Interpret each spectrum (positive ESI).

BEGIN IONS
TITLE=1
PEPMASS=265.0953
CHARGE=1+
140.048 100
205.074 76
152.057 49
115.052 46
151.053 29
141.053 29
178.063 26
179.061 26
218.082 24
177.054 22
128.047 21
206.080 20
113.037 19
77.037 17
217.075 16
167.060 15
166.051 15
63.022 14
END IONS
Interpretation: Likely formula C16H12N2O2 ([M+H]+, ion C16H13N2O2+). Elutes at 1.3 min.
Peak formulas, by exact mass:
- 217.075: C15H9N2+
- 205.074: C14H9N2+
- 179.061: C12H7N2+
- 178.063: C13H8N+
- 167.060: C11H7N2+
- 151.053: C12H7+
- 140.048: C10H6N+
- 113.037: C9H5+
- 77.037: C6H5+
- 63.022: C5H3+
Ranked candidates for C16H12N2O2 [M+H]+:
- Perlolyrine, OCc1ccc(-c2nccc3c2[nH]c2ccccc23)o1 (0.21)
- 2-(1H-indolizino[8,7-b]indol-2-yl)acetic acid, O=C(O)CC1=Cn2ccc3c4ccccc4nc-3c2C1 (0.07)
- [2-(9H-pyrido[3,4-b]indol-1-yl)furan-3-yl]methanol, OCc1ccoc1-c1nccc2c1[nH]c1ccccc12 (0.03)
- none of these (0.69)

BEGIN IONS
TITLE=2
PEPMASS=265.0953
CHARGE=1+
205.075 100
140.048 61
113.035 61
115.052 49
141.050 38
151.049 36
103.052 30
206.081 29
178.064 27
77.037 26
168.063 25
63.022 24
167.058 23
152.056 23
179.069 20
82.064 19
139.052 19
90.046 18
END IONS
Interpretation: Likely formula C16H12N2O2 ([M+H]+, ion C16H13N2O2+). Elutes at 1.3 min.
Peak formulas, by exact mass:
- 205.075: C14H9N2+
- 178.064: C13H8N+
- 167.058: C11H7N2+
- 151.049: C7H7N2O2+
- 140.048: C10H6N+
- 139.052: C11H7+
- 113.035: C4H5N2O2+
- 77.037: C6H5+
- 63.022: C5H3+
Ranked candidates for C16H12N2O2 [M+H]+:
- Perlolyrine, OCc1ccc(-c2nccc3c2[nH]c2ccccc23)o1 (0.21)
- 2-(1H-indolizino[8,7-b]indol-2-yl)acetic acid, O=C(O)CC1=Cn2ccc3c4ccccc4nc-3c2C1 (0.07)
- [2-(9H-pyrido[3,4-b]indol-1-yl)furan-3-yl]methanol, OCc1ccoc1-c1nccc2c1[nH]c1ccccc12 (0.03)
- none of these (0.69)

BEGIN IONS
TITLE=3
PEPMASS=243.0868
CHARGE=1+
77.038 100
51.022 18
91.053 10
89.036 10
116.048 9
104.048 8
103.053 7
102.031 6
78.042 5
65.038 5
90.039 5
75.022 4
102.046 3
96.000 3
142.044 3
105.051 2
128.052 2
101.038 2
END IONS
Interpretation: Tentative: lumichrome (C12H10N4O2, [M+H]+), Cc1cc2nc3nc(O)nc(O)c3nc2cc1C, or a close isomer. Elutes at 1.4 min.
Peak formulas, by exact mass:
- 116.048: C8H6N+
- 104.048: C7H6N+
- 103.053: C8H7+
- 101.038: C8H5+
- 91.053: C7H7+
- 77.038: C6H5+
- 65.038: C5H5+
- 51.022: C4H3+

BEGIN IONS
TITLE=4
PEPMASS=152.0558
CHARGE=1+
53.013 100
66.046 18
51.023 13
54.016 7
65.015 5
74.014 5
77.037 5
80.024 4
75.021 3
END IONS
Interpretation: Ion formula C5H6N5O+; adduct and structure open. Elutes at 1.4 min.
Peak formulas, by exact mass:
- 80.024: C3H2N3+
- 53.013: C2HN2+

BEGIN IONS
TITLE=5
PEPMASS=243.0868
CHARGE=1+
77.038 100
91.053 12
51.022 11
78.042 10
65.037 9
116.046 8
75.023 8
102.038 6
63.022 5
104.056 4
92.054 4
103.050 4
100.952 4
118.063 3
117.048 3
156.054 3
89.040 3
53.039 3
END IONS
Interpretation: Level 3: C12H10N4O2 | [M+H]+ | lumichrome or isomer | Cc1cc2nc3nc(O)nc(O)c3nc2cc1C. Elutes at 1.4 min.
Peak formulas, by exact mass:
- 156.054: C9H6N3+
- 118.063: C8H8N+
- 116.046: C3H6N3O2+
- 91.053: C7H7+
- 89.040: C7H5+
- 77.038: C6H5+
- 65.037: C5H5+
- 63.022: C5H3+
- 51.022: C4H3+

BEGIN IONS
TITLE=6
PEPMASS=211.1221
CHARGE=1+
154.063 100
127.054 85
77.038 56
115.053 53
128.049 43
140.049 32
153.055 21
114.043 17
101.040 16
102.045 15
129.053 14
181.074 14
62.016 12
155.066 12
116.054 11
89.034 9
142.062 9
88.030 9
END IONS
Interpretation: Likely formula C14H14N2 ([M+H]+, ion C14H15N2+). Elutes at 1.4 min.
Peak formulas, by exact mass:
- 181.074: C12H9N2+
- 154.063: C11H8N+
- 140.049: C10H6N+
- 128.049: C9H6N+
- 127.054: C10H7+
- 115.053: C9H7+
- 101.040: C8H5+
- 77.038: C6H5+
Ranked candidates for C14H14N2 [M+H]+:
- 1-propyl-9H-pyrido[3,4-b]indole, CCCc1nccc2c1[nH]c1ccccc12 (0.41)
- none of these (0.59)

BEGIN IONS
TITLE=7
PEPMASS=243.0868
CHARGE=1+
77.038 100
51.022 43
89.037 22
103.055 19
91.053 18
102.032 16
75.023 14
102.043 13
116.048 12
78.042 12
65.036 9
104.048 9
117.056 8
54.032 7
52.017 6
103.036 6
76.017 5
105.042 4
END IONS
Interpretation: [M+H]+ of C12H10N4O2. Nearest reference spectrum lumichrome, Cc1cc2nc3nc(O)nc(O)c3nc2cc1C; the fit is partial, so an isomer is as likely. Elutes at 1.4 min.
Peak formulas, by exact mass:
- 116.048: C8H6N+
- 104.048: C7H6N+
- 103.055: C8H7+
- 102.032: C7H4N+
- 91.053: C7H7+
- 89.037: C7H5+
- 77.038: C6H5+
- 52.017: C3H2N+
- 51.022: C4H3+

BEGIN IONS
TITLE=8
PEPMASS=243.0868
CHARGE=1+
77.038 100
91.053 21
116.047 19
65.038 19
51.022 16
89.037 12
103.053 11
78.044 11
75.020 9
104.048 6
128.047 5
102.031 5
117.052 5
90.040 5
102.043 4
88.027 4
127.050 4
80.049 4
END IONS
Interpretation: [M+H]+ of C12H10N4O2. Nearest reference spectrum lumichrome, Cc1cc2nc3nc(O)nc(O)c3nc2cc1C; the fit is partial, so an isomer is as likely. Elutes at 1.4 min.
Peak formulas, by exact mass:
- 128.047: C4H6N3O2+
- 104.048: C7H6N+
- 103.053: C8H7+
- 91.053: C7H7+
- 89.037: C7H5+
- 77.038: C6H5+
- 65.038: C5H5+
- 51.022: C4H3+

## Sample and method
Organism or sample type: Antarctic bacteria
MS platform: Agilent QTOF
Study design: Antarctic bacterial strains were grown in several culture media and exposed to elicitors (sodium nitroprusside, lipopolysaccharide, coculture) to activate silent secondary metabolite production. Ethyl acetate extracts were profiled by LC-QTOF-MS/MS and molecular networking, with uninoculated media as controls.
Medium: M2
Project: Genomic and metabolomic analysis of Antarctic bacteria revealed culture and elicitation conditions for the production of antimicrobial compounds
Tags: Metabolome, Antarctic, Bacteria
